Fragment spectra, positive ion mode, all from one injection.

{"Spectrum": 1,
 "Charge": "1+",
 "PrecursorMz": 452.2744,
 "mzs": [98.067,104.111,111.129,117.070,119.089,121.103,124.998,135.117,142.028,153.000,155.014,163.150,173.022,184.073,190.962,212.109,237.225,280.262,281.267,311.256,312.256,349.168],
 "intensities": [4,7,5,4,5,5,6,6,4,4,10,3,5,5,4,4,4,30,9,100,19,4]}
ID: LPE 16:1, C21H42NO7P, [M+H]+; lysophosphatidylethanolamine by its class-specific fragments. Double-bond position and branching are not determined. Retention time: 368 s.
Peak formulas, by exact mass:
  312.256 = C18H34NO3+ (loss of C3H9O4P)
  173.022 = C3H10O6P+
  135.117 = C10H15+

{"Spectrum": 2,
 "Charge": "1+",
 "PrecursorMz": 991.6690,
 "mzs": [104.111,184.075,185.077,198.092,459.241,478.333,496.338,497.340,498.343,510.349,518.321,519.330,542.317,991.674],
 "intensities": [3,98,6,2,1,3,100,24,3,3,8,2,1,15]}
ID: Ion formula C48H101N2O14P2+; adduct and structure open. Retention time: 390 s.
Peak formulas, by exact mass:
  991.674 = C48H101N2O14P2+ (precursor)
  184.075 = C5H15NO4P+

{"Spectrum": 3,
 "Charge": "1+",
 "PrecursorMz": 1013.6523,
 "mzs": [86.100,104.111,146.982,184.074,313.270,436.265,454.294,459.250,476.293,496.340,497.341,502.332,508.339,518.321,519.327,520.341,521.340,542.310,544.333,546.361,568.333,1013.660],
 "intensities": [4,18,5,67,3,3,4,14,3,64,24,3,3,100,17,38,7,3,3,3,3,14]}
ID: Ion formula C48H100N2NaO14P2+; adduct and structure open. Retention time: 390 s.
Peak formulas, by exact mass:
  1013.660 = C48H100N2NaO14P2+ (precursor)
  146.982 = C2H5NaO4P+

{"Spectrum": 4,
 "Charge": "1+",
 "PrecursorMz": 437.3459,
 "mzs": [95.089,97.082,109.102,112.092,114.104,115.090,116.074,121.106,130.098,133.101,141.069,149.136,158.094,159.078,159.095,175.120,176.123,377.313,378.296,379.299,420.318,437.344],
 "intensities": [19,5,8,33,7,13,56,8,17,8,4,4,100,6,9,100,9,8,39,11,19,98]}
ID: Lipid FA 18:2 amide of arginine (C24H44N4O3, [M+H]+), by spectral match. Retention time: 391 s.
Peak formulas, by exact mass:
  175.120 = C6H15N4O2+
  133.101 = C10H13+
  130.098 = C5H12N3O+
  109.102 = C8H13+

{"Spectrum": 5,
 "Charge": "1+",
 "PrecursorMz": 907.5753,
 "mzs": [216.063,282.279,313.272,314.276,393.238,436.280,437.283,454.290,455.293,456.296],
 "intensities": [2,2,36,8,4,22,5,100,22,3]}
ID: Ion formula C42H89N2O14P2+; adduct and structure open. Retention time: 392 s.
Peak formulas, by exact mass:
  393.238 = C21H33N2O5+

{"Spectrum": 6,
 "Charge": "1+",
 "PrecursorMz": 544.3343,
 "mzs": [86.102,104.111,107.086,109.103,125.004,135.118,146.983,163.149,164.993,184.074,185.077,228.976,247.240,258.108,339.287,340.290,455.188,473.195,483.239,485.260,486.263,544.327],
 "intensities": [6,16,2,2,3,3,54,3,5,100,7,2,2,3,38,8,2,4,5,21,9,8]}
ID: Ion formula C26H52NNaO7P+; adduct and structure open. Retention time: 399 s.
Peak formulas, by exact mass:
  339.287 = C19H40NaO3+
  164.993 = C2H7NaO5P+
  146.983 = C2H5NaO4P+

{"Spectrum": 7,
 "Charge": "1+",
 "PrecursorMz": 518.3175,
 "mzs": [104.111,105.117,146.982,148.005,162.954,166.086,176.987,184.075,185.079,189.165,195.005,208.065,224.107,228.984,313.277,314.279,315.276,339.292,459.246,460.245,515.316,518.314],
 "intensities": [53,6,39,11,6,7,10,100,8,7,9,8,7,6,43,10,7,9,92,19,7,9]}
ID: Ion formula C24H50NNaO7P+; adduct and structure open. Retention time: 425 s.
Peak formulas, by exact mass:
  460.245 = C20H40NNaO7P+ (loss of C4H10)
  339.292 = C21H39O3+ (loss of C3H11NNaO4P)
  189.165 = C14H21+
  184.075 = C12H10NO+
  166.086 = C9H12NO2+
  146.982 = C2H5NaO4P+

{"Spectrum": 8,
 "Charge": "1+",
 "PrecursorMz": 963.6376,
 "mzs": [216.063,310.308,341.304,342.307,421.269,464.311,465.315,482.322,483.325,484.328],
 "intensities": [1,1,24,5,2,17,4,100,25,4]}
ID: Ion formula C46H97N2O14P2+; adduct and structure open. Likely class: Glycerophospholipids. Retention time: 429 s.

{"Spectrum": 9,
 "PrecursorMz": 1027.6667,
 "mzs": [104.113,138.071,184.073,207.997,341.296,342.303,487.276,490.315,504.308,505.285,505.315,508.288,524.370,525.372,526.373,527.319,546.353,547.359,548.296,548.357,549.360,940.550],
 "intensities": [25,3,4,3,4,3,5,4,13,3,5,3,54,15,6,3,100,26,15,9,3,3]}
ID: Unassigned. Retention time: 436 s.

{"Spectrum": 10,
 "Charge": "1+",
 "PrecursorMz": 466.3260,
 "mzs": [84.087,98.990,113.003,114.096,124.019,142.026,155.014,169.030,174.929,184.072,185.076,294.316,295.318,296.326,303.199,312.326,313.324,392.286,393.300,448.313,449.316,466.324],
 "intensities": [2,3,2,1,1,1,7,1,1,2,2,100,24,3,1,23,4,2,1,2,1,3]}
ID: Likely formula C23H48NO6P ([M+H]+, ion C23H49NO6P+). Retention time: 440 s.
Candidates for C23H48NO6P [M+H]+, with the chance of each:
  CCCCCCCCC=CCCCCCCCCNCCOP(=O)(O)OCC(O)CO (in silico): 9%
  other: 91%
Peak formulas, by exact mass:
  312.326 = C20H42NO+ (loss of C3H7O5P)
  294.316 = C20H40N+ (loss of C3H9O6P)

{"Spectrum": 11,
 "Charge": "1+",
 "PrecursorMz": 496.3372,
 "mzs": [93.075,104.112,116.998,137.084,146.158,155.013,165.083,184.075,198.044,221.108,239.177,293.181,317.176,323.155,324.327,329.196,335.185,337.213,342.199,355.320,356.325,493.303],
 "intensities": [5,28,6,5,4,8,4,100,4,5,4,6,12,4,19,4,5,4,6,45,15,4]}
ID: Ion formula C24H51NO7P+; adduct and structure open. Retention time: 450 s.
Peak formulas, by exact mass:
  355.320 = C22H43O3+ (loss of C2H8NO4P)
  337.213 = C16H34O5P+ (loss of C8H17NO2)
  324.327 = C21H42NO+ (loss of C3H9O6P)
  239.177 = C11H28O3P+
  184.075 = C12H10NO+

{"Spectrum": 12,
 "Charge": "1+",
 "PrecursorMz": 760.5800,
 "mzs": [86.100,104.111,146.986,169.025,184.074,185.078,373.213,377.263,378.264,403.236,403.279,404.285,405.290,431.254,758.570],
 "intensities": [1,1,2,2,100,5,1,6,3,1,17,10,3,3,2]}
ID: PC 34:1, C42H82NO8P, [M+H]+; phosphatidylcholine by its class-specific fragments. Retention time: 489 s.
Peak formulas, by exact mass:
  184.074 = C5H15NO4P+

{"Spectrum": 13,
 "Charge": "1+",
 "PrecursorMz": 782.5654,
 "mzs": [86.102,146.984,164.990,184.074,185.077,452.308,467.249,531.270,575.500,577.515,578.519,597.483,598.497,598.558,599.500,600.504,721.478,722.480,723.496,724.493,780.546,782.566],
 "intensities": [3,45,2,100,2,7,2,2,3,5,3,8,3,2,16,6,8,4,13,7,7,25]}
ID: Ion formula C42H82NNaO8P+; adduct and structure open. Retention time: 524 s.
Peak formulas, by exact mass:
  782.566 = C42H82NNaO8P+ (precursor)
  724.493 = C38H72NNaO8P+ (loss of C4H10)
  723.496 = C39H73NaO8P+ (loss of C3H9N)
  146.984 = C4H4O4P+

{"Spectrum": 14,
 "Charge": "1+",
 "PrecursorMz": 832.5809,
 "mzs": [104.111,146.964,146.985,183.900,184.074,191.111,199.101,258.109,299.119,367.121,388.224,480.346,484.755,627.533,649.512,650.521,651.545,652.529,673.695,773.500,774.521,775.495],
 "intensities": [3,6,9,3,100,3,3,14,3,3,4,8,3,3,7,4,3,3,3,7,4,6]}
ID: Likely formula C48H82NO8P ([M+H]+, ion C48H83NO8P+). Likely class: Glycerophospholipids. Retention time: 548 s.
Peak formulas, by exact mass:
  184.074 = C5H15NO4P+
  146.985 = C4H4O4P+

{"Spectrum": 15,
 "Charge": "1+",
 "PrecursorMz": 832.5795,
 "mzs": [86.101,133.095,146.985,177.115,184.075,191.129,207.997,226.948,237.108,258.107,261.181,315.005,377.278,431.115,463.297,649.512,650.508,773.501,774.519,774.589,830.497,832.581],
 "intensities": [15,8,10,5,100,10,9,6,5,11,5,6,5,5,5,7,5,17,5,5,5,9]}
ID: Likely formula C48H82NO8P ([M+H]+, ion C48H83NO8P+). Retention time: 582 s.
Peak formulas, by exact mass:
  832.581 = C48H83NO8P+ (precursor)
  463.297 = C27H44O4P+
  315.005 = C15H8O6P+
  191.129 = C9H19O4+
  184.075 = C12H10NO+
  146.985 = C4H4O4P+

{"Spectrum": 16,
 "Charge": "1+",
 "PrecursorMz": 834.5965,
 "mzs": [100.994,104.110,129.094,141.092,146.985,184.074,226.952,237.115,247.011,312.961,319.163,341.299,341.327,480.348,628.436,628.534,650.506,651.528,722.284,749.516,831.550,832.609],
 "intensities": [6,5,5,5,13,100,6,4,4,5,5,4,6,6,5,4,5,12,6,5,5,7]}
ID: [M+H]+ of PC 40:6, C48H84NO8P. Retention time: 586 s.
Peak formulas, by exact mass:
  749.516 = C43H74O8P+ (loss of C5H11N)
  628.534 = C40H70NO4+
  628.436 = C34H63NO7P+
  184.074 = C5H15NO4P+
  146.985 = C4H4O4P+
  141.092 = C8H13O2+

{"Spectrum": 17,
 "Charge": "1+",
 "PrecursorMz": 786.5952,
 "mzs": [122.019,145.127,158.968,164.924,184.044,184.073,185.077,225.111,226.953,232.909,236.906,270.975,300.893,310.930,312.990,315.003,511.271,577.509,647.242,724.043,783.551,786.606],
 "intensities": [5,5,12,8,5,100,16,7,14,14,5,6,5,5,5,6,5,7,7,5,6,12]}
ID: [M+H]+ of PC 36:2, C44H84NO8P (rule-based lipid annotation). Retention time: 626 s.
Peak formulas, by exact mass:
  786.606 = C44H85NO8P+ (precursor)
  184.073 = C5H15NO4P+

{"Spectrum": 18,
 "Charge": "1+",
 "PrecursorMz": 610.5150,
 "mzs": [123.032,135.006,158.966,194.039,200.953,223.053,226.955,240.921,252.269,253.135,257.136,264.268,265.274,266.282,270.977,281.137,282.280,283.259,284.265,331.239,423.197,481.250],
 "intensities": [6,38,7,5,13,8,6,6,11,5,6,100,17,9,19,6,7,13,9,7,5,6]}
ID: Likely formula C40H67NO3 ([M+H]+, ion C40H68NO3+). Retention time: 639 s.
Peak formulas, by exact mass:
  282.280 = C18H36NO+
  264.268 = C18H34N+
  252.269 = C17H34N+

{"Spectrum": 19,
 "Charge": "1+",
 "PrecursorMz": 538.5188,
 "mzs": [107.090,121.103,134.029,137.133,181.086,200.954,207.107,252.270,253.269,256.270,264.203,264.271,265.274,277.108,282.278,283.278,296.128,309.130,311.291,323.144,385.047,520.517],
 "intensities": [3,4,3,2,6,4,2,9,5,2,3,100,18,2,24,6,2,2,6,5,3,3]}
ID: Lipid: Cer 18:1;O2/16:0 (C34H67NO3, [M+H]+). Retention time: 716 s.
Peak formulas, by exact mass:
  252.270 = C17H34N+

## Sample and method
Species: Mus musculus
Acquired on: maXis 4G
Study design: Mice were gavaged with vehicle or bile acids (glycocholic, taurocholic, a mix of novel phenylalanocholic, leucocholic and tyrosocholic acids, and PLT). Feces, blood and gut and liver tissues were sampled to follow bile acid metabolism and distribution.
Extract: methanol-water (7:3)
Treatment: PLT bile acid gavage
Material: jejunum
Project: Bile acids gavage experiment
Tags: bile acids, mice
MassIVE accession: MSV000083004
